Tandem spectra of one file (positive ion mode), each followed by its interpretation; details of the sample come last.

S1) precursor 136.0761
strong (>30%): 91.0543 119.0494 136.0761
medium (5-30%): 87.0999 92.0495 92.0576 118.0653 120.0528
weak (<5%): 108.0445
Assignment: The ion is C8H10NO+. Possibly formed in the source. Observed at 22 s.

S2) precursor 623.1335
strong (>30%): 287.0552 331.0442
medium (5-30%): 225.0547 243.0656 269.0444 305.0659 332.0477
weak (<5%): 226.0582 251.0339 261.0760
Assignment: No confident match or formula. Observed at 28 s.

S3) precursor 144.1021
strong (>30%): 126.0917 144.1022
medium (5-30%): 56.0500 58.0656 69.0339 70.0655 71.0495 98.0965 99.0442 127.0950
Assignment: The ion is C7H14NO2+. Observed at 30 s.

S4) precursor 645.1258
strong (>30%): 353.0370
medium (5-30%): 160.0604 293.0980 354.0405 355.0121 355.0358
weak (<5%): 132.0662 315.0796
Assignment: No confident match or formula. Observed at 25 s.

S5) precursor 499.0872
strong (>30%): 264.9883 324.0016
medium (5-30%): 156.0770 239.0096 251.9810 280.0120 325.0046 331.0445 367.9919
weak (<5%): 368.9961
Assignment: No annotation. Observed at 23 s.

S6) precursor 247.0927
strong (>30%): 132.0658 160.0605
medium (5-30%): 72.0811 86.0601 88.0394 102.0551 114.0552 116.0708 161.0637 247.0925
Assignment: The ion is C9H15N2O6+. Likely class: Carboxylic acids and derivatives. Observed at 26 s.
Candidates, with the chance of each: 17% O=C(O)CN(CO)CCN(CC(=O)O)CC(=O)O as [M+H-H2O]+; 6% C=[N+](CCN(CC(=O)O)CC(=O)O)CC(=O)O as [M]+; 77% none of these

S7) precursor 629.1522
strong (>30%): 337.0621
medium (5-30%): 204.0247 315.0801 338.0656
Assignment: Unassigned. Observed at 23 s.

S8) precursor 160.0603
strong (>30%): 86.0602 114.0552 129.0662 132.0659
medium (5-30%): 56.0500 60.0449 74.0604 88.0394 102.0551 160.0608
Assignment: Peaks explained: 132.0659 C5H10NO3+, 86.0602 C4H8NO+. The ion is C6H10NO4+. Possibly formed in the source. Observed at 27 s.

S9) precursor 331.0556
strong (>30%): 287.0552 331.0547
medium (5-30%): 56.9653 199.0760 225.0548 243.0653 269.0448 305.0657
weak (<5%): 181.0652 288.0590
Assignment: No annotation. Observed at 40 s.

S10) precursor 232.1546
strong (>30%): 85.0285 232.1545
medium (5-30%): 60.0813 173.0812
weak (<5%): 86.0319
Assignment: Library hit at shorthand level: CAR 4:0 | C11H21NO4 | [M+H]+. (acylcarnitine). Observed at 35 s.

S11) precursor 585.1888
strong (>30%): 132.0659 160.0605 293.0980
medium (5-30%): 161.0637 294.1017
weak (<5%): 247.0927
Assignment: The ion is C20H33N4O16+. Likely class: Carboxylic acids and derivatives. Observed at 32 s.

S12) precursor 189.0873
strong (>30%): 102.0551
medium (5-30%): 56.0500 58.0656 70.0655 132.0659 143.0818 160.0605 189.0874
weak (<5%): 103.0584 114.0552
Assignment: The ion is C7H13N2O4+. Likely class: Carboxylic acids and derivatives. Possibly formed in the source. Observed at 27 s.

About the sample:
Organism or sample type: Homo sapiens
Mass spectrometer: Q Exactive
Study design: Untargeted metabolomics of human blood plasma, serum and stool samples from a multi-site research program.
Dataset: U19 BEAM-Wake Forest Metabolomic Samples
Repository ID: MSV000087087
